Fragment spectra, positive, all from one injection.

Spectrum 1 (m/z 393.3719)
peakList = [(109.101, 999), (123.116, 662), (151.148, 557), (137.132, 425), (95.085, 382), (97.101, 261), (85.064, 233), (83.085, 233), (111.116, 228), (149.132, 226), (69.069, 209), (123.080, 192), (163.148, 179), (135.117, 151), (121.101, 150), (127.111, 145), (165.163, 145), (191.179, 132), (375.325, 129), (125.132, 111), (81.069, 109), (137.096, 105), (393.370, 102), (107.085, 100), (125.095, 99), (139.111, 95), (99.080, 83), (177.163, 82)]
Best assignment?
Ion formula probably C26H49O2+. Estimated probability 0.56. Elutes at 649 s.
Peaks:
- 69.069 = C5H9+
- 81.069 = C6H9+
- 83.085 = C6H11+
- 85.064 = C5H9O+
- 95.085 = C7H11+
- 97.101 = C7H13+
- 99.080 = C6H11O+
- 107.085 = C8H11+
- 109.101 = C8H13+
- 111.116 = C8H15+
- 121.101 = C9H13+
- 123.116 = C9H15+
- 125.095 = C8H13O+
- 125.132 = C9H17+
- 127.111 = C8H15O+
- 135.117 = C10H15+
- 137.096 = C9H13O+
- 137.132 = C10H17+
- 139.111 = C9H15O+
- 149.132 = C11H17+
- 151.148 = C11H19+
- 163.148 = C12H19+
- 165.163 = C12H21+
- 177.163 = C13H21+
- 191.179 = C14H23+
- 393.370 = C26H49O2+ precursor

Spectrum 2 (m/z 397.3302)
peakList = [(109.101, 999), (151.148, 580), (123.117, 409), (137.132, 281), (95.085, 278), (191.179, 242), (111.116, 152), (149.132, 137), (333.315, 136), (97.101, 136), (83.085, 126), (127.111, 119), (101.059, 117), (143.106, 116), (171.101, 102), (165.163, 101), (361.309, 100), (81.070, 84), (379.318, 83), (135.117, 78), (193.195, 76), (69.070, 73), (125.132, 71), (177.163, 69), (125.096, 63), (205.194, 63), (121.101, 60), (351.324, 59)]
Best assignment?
C24H45O4+; most likely C24H44O4 as [M+H]+. No structure assigned. Estimated probability 0.81. Elutes at 608 s.
Peaks:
- 69.070 = C5H9+
- 81.070 = C6H9+
- 83.085 = C6H11+
- 95.085 = C7H11+
- 97.101 = C7H13+
- 101.059 = C5H9O2+
- 109.101 = C8H13+
- 111.116 = C8H15+
- 121.101 = C9H13+
- 123.117 = C9H15+
- 125.096 = C8H13O+
- 125.132 = C9H17+
- 127.111 = C8H15O+
- 135.117 = C10H15+
- 137.132 = C10H17+
- 143.106 = C8H15O2+
- 149.132 = C11H17+
- 151.148 = C11H19+
- 165.163 = C12H21+
- 171.101 = C9H15O3+
- 177.163 = C13H21+
- 191.179 = C14H23+
- 193.195 = C14H25+
- 205.194 = C15H25+ (loss of C9H20O4)
- 333.315 = C23H41O+ (loss of CH2O2 + H2O)
- 351.324 = C23H43O2+ (loss of CH2O2)
- 361.309 = C24H41O2+ (loss of 2 H2O)
- 379.318 = C24H43O3+ (loss of H2O)

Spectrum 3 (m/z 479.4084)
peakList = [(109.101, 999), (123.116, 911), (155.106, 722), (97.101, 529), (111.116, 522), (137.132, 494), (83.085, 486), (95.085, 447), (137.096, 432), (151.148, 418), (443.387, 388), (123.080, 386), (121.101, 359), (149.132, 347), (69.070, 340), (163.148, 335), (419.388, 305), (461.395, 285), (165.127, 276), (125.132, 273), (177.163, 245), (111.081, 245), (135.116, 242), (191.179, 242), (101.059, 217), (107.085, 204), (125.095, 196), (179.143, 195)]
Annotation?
C30H55O4+; most likely C30H54O4 as [M+H]+. No structure assigned. Estimated probability 0.85. Elutes at 654 s.
Peaks:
- 69.070 = C5H9+
- 83.085 = C6H11+
- 95.085 = C7H11+
- 97.101 = C7H13+
- 101.059 = C5H9O2+
- 107.085 = C8H11+
- 109.101 = C8H13+
- 111.081 = C7H11O+
- 111.116 = C8H15+
- 121.101 = C9H13+
- 123.116 = C9H15+
- 125.095 = C8H13O+
- 125.132 = C9H17+
- 135.116 = C10H15+
- 137.096 = C9H13O+
- 137.132 = C10H17+
- 149.132 = C11H17+
- 151.148 = C11H19+
- 155.106 = C9H15O2+
- 163.148 = C12H19+
- 165.127 = C11H17O+
- 177.163 = C13H21+
- 179.143 = C12H19O+
- 191.179 = C14H23+
- 419.388 = C28H51O2+ (loss of C2H4O2)
- 443.387 = C30H51O2+ (loss of 2 H2O)
- 461.395 = C30H53O3+ (loss of H2O)

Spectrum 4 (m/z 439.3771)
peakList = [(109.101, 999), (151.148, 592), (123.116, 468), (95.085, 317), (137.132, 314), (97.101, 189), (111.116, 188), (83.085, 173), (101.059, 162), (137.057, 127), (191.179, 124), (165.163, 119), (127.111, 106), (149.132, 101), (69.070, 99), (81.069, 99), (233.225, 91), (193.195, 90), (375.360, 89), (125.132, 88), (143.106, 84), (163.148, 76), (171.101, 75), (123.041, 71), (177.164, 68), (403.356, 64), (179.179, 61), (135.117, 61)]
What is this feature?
C27H51O4+; most likely C27H50O4 as [M+H]+. No structure assigned. Estimated probability 0.81. Elutes at 637 s.
Peaks:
- 69.070 = C5H9+
- 81.069 = C6H9+
- 83.085 = C6H11+
- 95.085 = C7H11+
- 97.101 = C7H13+
- 101.059 = C5H9O2+
- 109.101 = C8H13+
- 111.116 = C8H15+
- 123.116 = C9H15+
- 125.132 = C9H17+
- 127.111 = C8H15O+
- 135.117 = C10H15+
- 137.132 = C10H17+
- 143.106 = C8H15O2+
- 149.132 = C11H17+
- 151.148 = C11H19+
- 163.148 = C12H19+
- 165.163 = C12H21+
- 171.101 = C9H15O3+
- 177.164 = C13H21+
- 179.179 = C13H23+
- 191.179 = C14H23+
- 193.195 = C14H25+
- 233.225 = C17H29+
- 375.360 = C26H47O+ (loss of CH2O2 + H2O)
- 403.356 = C27H47O2+ (loss of 2 H2O)

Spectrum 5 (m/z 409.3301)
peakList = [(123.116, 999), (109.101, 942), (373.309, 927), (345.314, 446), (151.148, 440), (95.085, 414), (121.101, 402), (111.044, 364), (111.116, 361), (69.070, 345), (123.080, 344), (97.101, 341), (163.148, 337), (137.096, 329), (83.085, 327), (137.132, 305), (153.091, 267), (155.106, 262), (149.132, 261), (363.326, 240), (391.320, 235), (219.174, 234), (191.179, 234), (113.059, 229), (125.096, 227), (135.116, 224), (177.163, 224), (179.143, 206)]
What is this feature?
Ion formula C25H45O4+; adduct and structure open. Estimated probability 0.96. Elutes at 598 s.
Peaks:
- 69.070 = C5H9+
- 83.085 = C6H11+
- 95.085 = C7H11+
- 97.101 = C7H13+
- 109.101 = C8H13+
- 111.044 = C6H7O2+
- 111.116 = C8H15+
- 113.059 = C6H9O2+
- 121.101 = C9H13+
- 123.116 = C9H15+
- 125.096 = C8H13O+
- 135.116 = C10H15+
- 137.096 = C9H13O+
- 137.132 = C10H17+
- 149.132 = C11H17+
- 151.148 = C11H19+
- 153.091 = C9H13O2+
- 155.106 = C9H15O2+
- 163.148 = C12H19+
- 177.163 = C13H21+
- 179.143 = C12H19O+
- 191.179 = C14H23+
- 219.174 = C15H23O+ (loss of C10H22O3)
- 345.314 = C24H41O+ (loss of CH2O2 + H2O)
- 363.326 = C24H43O2+ (loss of CH2O2)
- 373.309 = C25H41O2+ (loss of 2 H2O)
- 391.320 = C25H43O3+ (loss of H2O)

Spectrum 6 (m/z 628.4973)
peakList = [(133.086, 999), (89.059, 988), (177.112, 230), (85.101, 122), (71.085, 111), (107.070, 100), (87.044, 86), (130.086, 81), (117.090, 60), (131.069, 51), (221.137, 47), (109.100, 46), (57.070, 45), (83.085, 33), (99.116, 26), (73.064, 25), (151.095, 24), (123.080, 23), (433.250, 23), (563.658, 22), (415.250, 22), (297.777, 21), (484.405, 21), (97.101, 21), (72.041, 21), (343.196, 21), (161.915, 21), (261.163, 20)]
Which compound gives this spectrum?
Ion formula C32H70NO10+; adduct and structure open. Likely class: Organooxygen compounds. Estimated probability 0.99. Elutes at 640 s.
Peaks:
- 57.070 = C4H9+
- 71.085 = C5H11+
- 85.101 = C6H13+
- 87.044 = C4H7O2+
- 89.059 = C4H9O2+
- 107.070 = C4H11O3+
- 109.100 = C8H13+
- 117.090 = C6H13O2+
- 131.069 = C6H11O3+
- 133.086 = C6H13O3+
- 177.112 = C8H17O4+
- 221.137 = C10H21O5+

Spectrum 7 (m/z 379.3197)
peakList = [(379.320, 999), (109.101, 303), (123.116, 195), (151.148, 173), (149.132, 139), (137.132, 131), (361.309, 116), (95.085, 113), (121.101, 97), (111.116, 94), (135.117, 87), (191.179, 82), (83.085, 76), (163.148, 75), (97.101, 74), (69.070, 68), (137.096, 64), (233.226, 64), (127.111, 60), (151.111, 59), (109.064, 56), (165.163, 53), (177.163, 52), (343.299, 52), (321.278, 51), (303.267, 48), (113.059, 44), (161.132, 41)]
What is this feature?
Ion formula C24H43O3+; adduct and structure open. Estimated probability 0.99. Elutes at 628 s.
Peaks:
- 69.070 = C5H9+
- 83.085 = C6H11+
- 95.085 = C7H11+
- 97.101 = C7H13+
- 109.064 = C7H9O+
- 109.101 = C8H13+
- 111.116 = C8H15+
- 113.059 = C6H9O2+
- 121.101 = C9H13+
- 123.116 = C9H15+
- 127.111 = C8H15O+
- 135.117 = C10H15+
- 137.096 = C9H13O+
- 137.132 = C10H17+
- 149.132 = C11H17+
- 151.111 = C10H15O+
- 151.148 = C11H19+
- 161.132 = C12H17+
- 163.148 = C12H19+
- 165.163 = C12H21+
- 177.163 = C13H21+
- 191.179 = C14H23+ (loss of C10H20O3)
- 233.226 = C17H29+ (loss of C7H14O3)
- 303.267 = C21H35O+ (loss of C3H8O2)
- 321.278 = C21H37O2+ (loss of C3H6O)
- 343.299 = C24H39O+ (loss of 2 H2O)
- 361.309 = C24H41O2+ (loss of H2O)
- 379.320 = C24H43O3+ precursor

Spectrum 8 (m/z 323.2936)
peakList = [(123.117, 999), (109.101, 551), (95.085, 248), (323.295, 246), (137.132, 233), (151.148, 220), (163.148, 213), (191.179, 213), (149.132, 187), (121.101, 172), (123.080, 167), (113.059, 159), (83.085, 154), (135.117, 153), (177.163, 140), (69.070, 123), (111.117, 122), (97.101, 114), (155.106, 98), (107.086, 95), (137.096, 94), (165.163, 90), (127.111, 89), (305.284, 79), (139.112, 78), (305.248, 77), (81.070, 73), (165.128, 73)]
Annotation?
Ion formula probably C21H39O2+. Estimated probability 0.79. Elutes at 611 s.
Peaks:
- 69.070 = C5H9+
- 81.070 = C6H9+
- 83.085 = C6H11+
- 95.085 = C7H11+
- 97.101 = C7H13+
- 107.086 = C8H11+
- 109.101 = C8H13+
- 111.117 = C8H15+
- 113.059 = C6H9O2+
- 121.101 = C9H13+
- 123.117 = C9H15+
- 127.111 = C8H15O+ (loss of C13H24O)
- 135.117 = C10H15+ (loss of C11H24O2)
- 137.096 = C9H13O+ (loss of C12H26O)
- 137.132 = C10H17+ (loss of C11H22O2)
- 139.112 = C9H15O+ (loss of C12H24O)
- 149.132 = C11H17+ (loss of C10H22O2)
- 151.148 = C11H19+ (loss of C10H20O2)
- 155.106 = C9H15O2+ (loss of C12H24)
- 163.148 = C12H19+ (loss of C9H20O2)
- 165.128 = C11H17O+ (loss of C10H22O)
- 165.163 = C12H21+ (loss of C9H18O2)
- 177.163 = C13H21+ (loss of C8H18O2)
- 191.179 = C14H23+ (loss of C7H16O2)
- 305.284 = C21H37O+ (loss of H2O)
- 323.295 = C21H39O2+ precursor

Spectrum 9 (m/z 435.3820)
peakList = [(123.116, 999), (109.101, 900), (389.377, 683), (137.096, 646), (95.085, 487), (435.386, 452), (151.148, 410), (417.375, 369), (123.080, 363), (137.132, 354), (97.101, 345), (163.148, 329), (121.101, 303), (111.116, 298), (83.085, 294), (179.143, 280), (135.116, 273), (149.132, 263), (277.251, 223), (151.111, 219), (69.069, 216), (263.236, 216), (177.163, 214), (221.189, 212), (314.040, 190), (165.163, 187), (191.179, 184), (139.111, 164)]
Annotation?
Ion formula C28H51O3+; adduct and structure open. Estimated probability 0.99. Elutes at 650 s.
Peaks:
- 69.069 = C5H9+
- 83.085 = C6H11+
- 95.085 = C7H11+
- 97.101 = C7H13+
- 109.101 = C8H13+
- 111.116 = C8H15+
- 121.101 = C9H13+
- 123.116 = C9H15+
- 135.116 = C10H15+
- 137.096 = C9H13O+
- 137.132 = C10H17+
- 139.111 = C9H15O+
- 149.132 = C11H17+
- 151.111 = C10H15O+
- 151.148 = C11H19+
- 163.148 = C12H19+
- 165.163 = C12H21+
- 177.163 = C13H21+
- 179.143 = C12H19O+
- 191.179 = C14H23+
- 221.189 = C15H25O+
- 263.236 = C18H31O+ (loss of C10H20O2)
- 277.251 = C19H33O+ (loss of C9H18O2)
- 389.377 = C27H49O+ (loss of CH2O2)
- 435.386 = C28H51O3+ precursor

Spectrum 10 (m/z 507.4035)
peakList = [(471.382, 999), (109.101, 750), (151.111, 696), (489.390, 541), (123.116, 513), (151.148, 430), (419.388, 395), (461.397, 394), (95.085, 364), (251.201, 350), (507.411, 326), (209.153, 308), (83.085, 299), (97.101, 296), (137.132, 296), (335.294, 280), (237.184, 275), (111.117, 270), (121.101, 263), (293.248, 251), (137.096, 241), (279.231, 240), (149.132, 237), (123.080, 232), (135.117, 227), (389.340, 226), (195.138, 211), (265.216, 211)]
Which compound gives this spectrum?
C31H55O5+; most likely C31H54O5 as [M+H]+. No structure assigned. Estimated probability 0.84. Elutes at 645 s.
Peaks:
- 83.085 = C6H11+
- 95.085 = C7H11+
- 97.101 = C7H13+
- 109.101 = C8H13+
- 111.117 = C8H15+
- 121.101 = C9H13+
- 123.116 = C9H15+
- 135.117 = C10H15+
- 137.096 = C9H13O+
- 137.132 = C10H17+
- 149.132 = C11H17+
- 151.111 = C10H15O+
- 151.148 = C11H19+
- 195.138 = C12H19O2+
- 209.153 = C13H21O2+
- 237.184 = C15H25O2+
- 251.201 = C16H27O2+
- 265.216 = C17H29O2+
- 279.231 = C18H31O2+
- 293.248 = C19H33O2+
- 335.294 = C22H39O2+ (loss of C9H16O3)
- 389.340 = C26H45O2+ (loss of C5H10O3)
- 419.388 = C28H51O2+ (loss of C3H4O3)
- 461.397 = C30H53O3+ (loss of CH2O2)
- 471.382 = C31H51O3+ (loss of 2 H2O)
- 489.390 = C31H53O4+ (loss of H2O)

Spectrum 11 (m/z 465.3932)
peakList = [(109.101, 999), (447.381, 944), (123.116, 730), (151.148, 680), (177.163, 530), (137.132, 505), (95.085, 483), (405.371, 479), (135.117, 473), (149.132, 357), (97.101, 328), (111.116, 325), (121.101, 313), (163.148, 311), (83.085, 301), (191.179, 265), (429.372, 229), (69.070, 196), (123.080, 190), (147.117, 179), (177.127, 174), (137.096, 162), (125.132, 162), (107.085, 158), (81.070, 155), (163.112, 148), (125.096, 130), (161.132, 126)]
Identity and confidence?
Ion formula probably C29H53O4+. Estimated probability 0.79. Elutes at 644 s.
Peaks:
- 69.070 = C5H9+
- 81.070 = C6H9+
- 83.085 = C6H11+
- 95.085 = C7H11+
- 97.101 = C7H13+
- 107.085 = C8H11+
- 109.101 = C8H13+
- 111.116 = C8H15+
- 121.101 = C9H13+
- 123.116 = C9H15+
- 125.096 = C8H13O+
- 125.132 = C9H17+
- 135.117 = C10H15+
- 137.096 = C9H13O+
- 137.132 = C10H17+
- 147.117 = C11H15+
- 149.132 = C11H17+
- 151.148 = C11H19+
- 161.132 = C12H17+
- 163.112 = C11H15O+
- 163.148 = C12H19+
- 177.127 = C12H17O+
- 177.163 = C13H21+
- 191.179 = C14H23+
- 405.371 = C27H49O2+ (loss of C2H4O2)
- 429.372 = C29H49O2+ (loss of 2 H2O)
- 447.381 = C29H51O3+ (loss of H2O)

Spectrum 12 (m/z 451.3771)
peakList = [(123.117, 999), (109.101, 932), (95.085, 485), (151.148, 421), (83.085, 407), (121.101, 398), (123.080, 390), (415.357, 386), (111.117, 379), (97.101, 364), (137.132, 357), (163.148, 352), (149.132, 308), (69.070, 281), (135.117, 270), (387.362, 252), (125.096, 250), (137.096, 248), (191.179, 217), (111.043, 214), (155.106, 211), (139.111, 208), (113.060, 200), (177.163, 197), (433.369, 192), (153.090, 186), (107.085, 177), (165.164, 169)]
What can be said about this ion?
Ion formula C28H51O4+; adduct and structure open. Estimated probability 0.99. Elutes at 631 s.
Peaks:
- 69.070 = C5H9+
- 83.085 = C6H11+
- 95.085 = C7H11+
- 97.101 = C7H13+
- 107.085 = C8H11+
- 109.101 = C8H13+
- 111.043 = C6H7O2+
- 111.117 = C8H15+
- 113.060 = C6H9O2+
- 121.101 = C9H13+
- 123.117 = C9H15+
- 125.096 = C8H13O+
- 135.117 = C10H15+
- 137.096 = C9H13O+
- 137.132 = C10H17+
- 139.111 = C9H15O+
- 149.132 = C11H17+
- 151.148 = C11H19+
- 153.090 = C9H13O2+
- 155.106 = C9H15O2+
- 163.148 = C12H19+
- 165.164 = C12H21+
- 177.163 = C13H21+
- 191.179 = C14H23+
- 387.362 = C27H47O+ (loss of CH2O2 + H2O)
- 415.357 = C28H47O2+ (loss of 2 H2O)
- 433.369 = C28H49O3+ (loss of H2O)

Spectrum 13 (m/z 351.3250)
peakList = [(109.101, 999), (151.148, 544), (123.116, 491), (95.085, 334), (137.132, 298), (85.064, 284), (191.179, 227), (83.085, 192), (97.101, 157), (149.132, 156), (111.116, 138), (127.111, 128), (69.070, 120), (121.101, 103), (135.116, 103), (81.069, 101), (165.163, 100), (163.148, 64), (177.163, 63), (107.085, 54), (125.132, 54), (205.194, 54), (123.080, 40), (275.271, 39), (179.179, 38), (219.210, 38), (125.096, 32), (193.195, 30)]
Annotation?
C23H43O2+; most likely C23H42O2 as [M+H]+. No structure assigned. Estimated probability 0.77. Elutes at 648 s.
Peaks:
- 69.070 = C5H9+
- 81.069 = C6H9+
- 83.085 = C6H11+
- 85.064 = C5H9O+
- 95.085 = C7H11+
- 97.101 = C7H13+
- 107.085 = C8H11+
- 109.101 = C8H13+
- 111.116 = C8H15+
- 121.101 = C9H13+
- 123.116 = C9H15+
- 125.132 = C9H17+
- 127.111 = C8H15O+
- 135.116 = C10H15+
- 137.132 = C10H17+
- 149.132 = C11H17+
- 151.148 = C11H19+
- 163.148 = C12H19+ (loss of C11H24O2)
- 165.163 = C12H21+ (loss of C11H22O2)
- 177.163 = C13H21+ (loss of C10H22O2)
- 191.179 = C14H23+ (loss of C9H20O2)
- 205.194 = C15H25+ (loss of C8H18O2)

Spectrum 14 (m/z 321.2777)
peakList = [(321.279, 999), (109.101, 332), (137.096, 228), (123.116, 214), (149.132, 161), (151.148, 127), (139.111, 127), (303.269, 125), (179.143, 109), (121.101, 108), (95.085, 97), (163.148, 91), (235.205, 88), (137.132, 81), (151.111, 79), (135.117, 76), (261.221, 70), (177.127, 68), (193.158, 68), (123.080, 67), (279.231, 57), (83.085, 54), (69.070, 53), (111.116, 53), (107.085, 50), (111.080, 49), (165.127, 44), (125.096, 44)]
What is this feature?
Ion formula C21H37O2+; adduct and structure open. Estimated probability 0.97. Elutes at 604 s.
Peaks:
- 69.070 = C5H9+
- 83.085 = C6H11+
- 95.085 = C7H11+
- 107.085 = C8H11+
- 109.101 = C8H13+
- 111.080 = C7H11O+
- 111.116 = C8H15+
- 121.101 = C9H13+
- 123.116 = C9H15+ (loss of C12H22O2)
- 125.096 = C8H13O+ (loss of C13H24O)
- 135.117 = C10H15+ (loss of C11H22O2)
- 137.096 = C9H13O+ (loss of C12H24O)
- 137.132 = C10H17+ (loss of C11H20O2)
- 139.111 = C9H15O+ (loss of C12H22O)
- 149.132 = C11H17+ (loss of C10H20O2)
- 151.111 = C10H15O+ (loss of C11H22O)
- 151.148 = C11H19+ (loss of C10H18O2)
- 163.148 = C12H19+ (loss of C9H18O2)
- 165.127 = C11H17O+ (loss of C10H20O)
- 177.127 = C12H17O+ (loss of C9H20O)
- 179.143 = C12H19O+ (loss of C9H18O)
- 193.158 = C13H21O+ (loss of C8H16O)
- 235.205 = C16H27O+ (loss of C5H10O)
- 261.221 = C18H29O+ (loss of C3H8O)
- 279.231 = C18H31O2+ (loss of C3H6)
- 303.269 = C21H35O+ (loss of H2O)
- 321.279 = C21H37O2+ precursor

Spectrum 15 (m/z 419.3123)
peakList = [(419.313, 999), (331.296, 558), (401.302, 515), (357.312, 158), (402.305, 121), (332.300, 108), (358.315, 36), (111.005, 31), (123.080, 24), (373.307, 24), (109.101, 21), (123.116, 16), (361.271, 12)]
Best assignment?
C24H44NaO4+; most likely C24H44O4 as [M+Na]+. No structure assigned. Estimated probability 0.97. Elutes at 608 s.
Peaks:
- 111.005 = C3H4NaO3+
- 357.312 = C23H42NaO+ (loss of CH2O3)
- 373.307 = C23H42NaO2+ (loss of CH2O2)
- 401.302 = C24H42NaO3+ (loss of H2O)
- 419.313 = C24H44NaO4+ precursor

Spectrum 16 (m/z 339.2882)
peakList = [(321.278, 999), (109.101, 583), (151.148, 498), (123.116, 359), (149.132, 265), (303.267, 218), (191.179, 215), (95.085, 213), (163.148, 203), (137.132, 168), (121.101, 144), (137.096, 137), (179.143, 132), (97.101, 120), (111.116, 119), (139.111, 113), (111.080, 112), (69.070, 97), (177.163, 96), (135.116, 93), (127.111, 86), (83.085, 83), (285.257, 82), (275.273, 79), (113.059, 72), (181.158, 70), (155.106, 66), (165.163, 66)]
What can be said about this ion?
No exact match. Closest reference: FA 18:2 ([M+H]+ 281.2475), shifted by +58.0419 (+C3H6O). That gives C21H38O3 ([M+H]+). The formula is firmer than the structure. Elutes at 603 s.
Peaks:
- 83.085 = C6H11+
- 95.085 = C7H11+
- 97.101 = C7H13+
- 109.101 = C8H13+
- 111.080 = C7H11O+
- 111.116 = C8H15+
- 121.101 = C9H13+
- 123.116 = C9H15+
- 135.116 = C10H15+
- 137.096 = C9H13O+
- 137.132 = C10H17+
- 139.111 = C9H15O+
- 149.132 = C11H17+ (loss of C10H22O3)
- 151.148 = C11H19+ (loss of C10H20O3)
- 163.148 = C12H19+ (loss of C9H20O3)
- 165.163 = C12H21+ (loss of C9H18O3)
- 179.143 = C12H19O+ (loss of C9H20O2)
- 181.158 = C12H21O+ (loss of C9H18O2)
- 303.267 = C21H35O+ (loss of 2 H2O)
- 321.278 = C21H37O2+ (loss of H2O)

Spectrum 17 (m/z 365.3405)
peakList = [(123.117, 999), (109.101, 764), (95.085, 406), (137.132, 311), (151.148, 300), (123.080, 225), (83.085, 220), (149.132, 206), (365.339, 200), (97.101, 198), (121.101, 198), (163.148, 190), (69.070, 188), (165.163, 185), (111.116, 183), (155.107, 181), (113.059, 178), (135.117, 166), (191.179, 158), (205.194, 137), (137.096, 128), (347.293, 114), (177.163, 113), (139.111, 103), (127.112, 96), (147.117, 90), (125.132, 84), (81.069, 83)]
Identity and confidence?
C24H45O2+; most likely C24H44O2 as [M+H]+. No structure assigned. Estimated probability 0.78. Elutes at 642 s.
Peaks:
- 69.070 = C5H9+
- 81.069 = C6H9+
- 83.085 = C6H11+
- 95.085 = C7H11+
- 97.101 = C7H13+
- 109.101 = C8H13+
- 111.116 = C8H15+
- 113.059 = C6H9O2+
- 121.101 = C9H13+
- 123.117 = C9H15+
- 125.132 = C9H17+
- 127.112 = C8H15O+
- 135.117 = C10H15+
- 137.096 = C9H13O+
- 137.132 = C10H17+
- 139.111 = C9H15O+
- 147.117 = C11H15+
- 149.132 = C11H17+
- 151.148 = C11H19+
- 155.107 = C9H15O2+
- 163.148 = C12H19+
- 165.163 = C12H21+
- 177.163 = C13H21+ (loss of C11H24O2)
- 191.179 = C14H23+ (loss of C10H22O2)
- 205.194 = C15H25+ (loss of C9H20O2)
- 365.339 = C24H45O2+ precursor

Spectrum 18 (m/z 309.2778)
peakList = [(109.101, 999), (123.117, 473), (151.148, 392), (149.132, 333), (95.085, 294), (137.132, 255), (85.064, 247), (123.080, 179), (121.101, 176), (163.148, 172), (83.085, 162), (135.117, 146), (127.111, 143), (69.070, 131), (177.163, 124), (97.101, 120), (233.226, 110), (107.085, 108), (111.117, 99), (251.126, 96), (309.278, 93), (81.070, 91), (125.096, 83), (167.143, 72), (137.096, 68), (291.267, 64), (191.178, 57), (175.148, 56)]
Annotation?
C20H37O2+; most likely C20H36O2 as [M+H]+. No structure assigned. Estimated probability 0.94. Elutes at 616 s.
Peaks:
- 69.070 = C5H9+
- 81.070 = C6H9+
- 83.085 = C6H11+
- 85.064 = C5H9O+
- 95.085 = C7H11+
- 97.101 = C7H13+
- 107.085 = C8H11+
- 109.101 = C8H13+
- 111.117 = C8H15+ (loss of C12H22O2)
- 121.101 = C9H13+ (loss of C11H24O2)
- 123.117 = C9H15+ (loss of C11H22O2)
- 125.096 = C8H13O+ (loss of C12H24O)
- 127.111 = C8H15O+ (loss of C12H22O)
- 135.117 = C10H15+ (loss of C10H22O2)
- 137.096 = C9H13O+ (loss of C11H24O)
- 137.132 = C10H17+ (loss of C10H20O2)
- 149.132 = C11H17+ (loss of C9H20O2)
- 151.148 = C11H19+ (loss of C9H18O2)
- 163.148 = C12H19+ (loss of C8H18O2)
- 167.143 = C11H19O+ (loss of C9H18O)
- 177.163 = C13H21+ (loss of C7H16O2)
- 191.178 = C14H23+ (loss of C6H14O2)
- 233.226 = C17H29+ (loss of C3H8O2)
- 291.267 = C20H35O+ (loss of H2O)
- 309.278 = C20H37O2+ precursor

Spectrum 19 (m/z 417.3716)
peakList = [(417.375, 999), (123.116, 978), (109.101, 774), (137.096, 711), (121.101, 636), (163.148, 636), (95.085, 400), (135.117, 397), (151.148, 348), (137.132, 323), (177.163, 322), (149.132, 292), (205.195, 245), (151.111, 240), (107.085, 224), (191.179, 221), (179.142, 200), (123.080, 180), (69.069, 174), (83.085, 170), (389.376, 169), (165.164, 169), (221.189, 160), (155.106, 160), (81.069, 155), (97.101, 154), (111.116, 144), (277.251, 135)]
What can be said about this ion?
Ion formula C28H49O2+; adduct and structure open. Estimated probability 0.97. Elutes at 651 s.
Peaks:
- 69.069 = C5H9+
- 81.069 = C6H9+
- 83.085 = C6H11+
- 95.085 = C7H11+
- 97.101 = C7H13+
- 107.085 = C8H11+
- 109.101 = C8H13+
- 111.116 = C8H15+
- 121.101 = C9H13+
- 123.116 = C9H15+
- 135.117 = C10H15+
- 137.096 = C9H13O+
- 137.132 = C10H17+
- 149.132 = C11H17+
- 151.111 = C10H15O+
- 151.148 = C11H19+
- 155.106 = C9H15O2+
- 163.148 = C12H19+
- 165.164 = C12H21+
- 177.163 = C13H21+
- 179.142 = C12H19O+
- 191.179 = C14H23+
- 205.195 = C15H25+
- 221.189 = C15H25O+ (loss of C13H24O)
- 277.251 = C19H33O+ (loss of C9H16O)
- 389.376 = C27H49O+ (loss of CO)
- 417.375 = C28H49O2+ precursor

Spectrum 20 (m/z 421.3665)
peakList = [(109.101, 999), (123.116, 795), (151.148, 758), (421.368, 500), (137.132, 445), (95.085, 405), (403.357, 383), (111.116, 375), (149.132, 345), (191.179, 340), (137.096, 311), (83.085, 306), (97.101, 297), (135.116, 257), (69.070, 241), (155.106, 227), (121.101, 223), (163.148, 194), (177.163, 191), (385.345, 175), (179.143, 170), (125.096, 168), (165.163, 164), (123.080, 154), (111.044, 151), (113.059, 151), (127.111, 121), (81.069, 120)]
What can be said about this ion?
Ion formula C27H49O3+; adduct and structure open. Estimated probability 0.95. Elutes at 654 s.
Peaks:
- 69.070 = C5H9+
- 81.069 = C6H9+
- 83.085 = C6H11+
- 95.085 = C7H11+
- 97.101 = C7H13+
- 109.101 = C8H13+
- 111.044 = C6H7O2+
- 111.116 = C8H15+
- 113.059 = C6H9O2+
- 121.101 = C9H13+
- 123.116 = C9H15+
- 125.096 = C8H13O+
- 127.111 = C8H15O+
- 135.116 = C10H15+
- 137.096 = C9H13O+
- 137.132 = C10H17+
- 149.132 = C11H17+
- 151.148 = C11H19+
- 155.106 = C9H15O2+
- 163.148 = C12H19+
- 165.163 = C12H21+
- 177.163 = C13H21+
- 179.143 = C12H19O+
- 191.179 = C14H23+
- 385.345 = C27H45O+ (loss of 2 H2O)
- 403.357 = C27H47O2+ (loss of H2O)
- 421.368 = C27H49O3+ precursor

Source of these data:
MS platform: LTQ Orbitrap Elite
Study design: Coastal water and aerosol samples were collected near a sewage-polluted river mouth and at a reference site to test whether coastal water pollution transfers to air in sea spray aerosol. Non-targeted LC-MS/MS was used to find chemical links between polluted water and aerosol.
Run details: run type: standard; material: sea spray aerosol on filter
Dataset: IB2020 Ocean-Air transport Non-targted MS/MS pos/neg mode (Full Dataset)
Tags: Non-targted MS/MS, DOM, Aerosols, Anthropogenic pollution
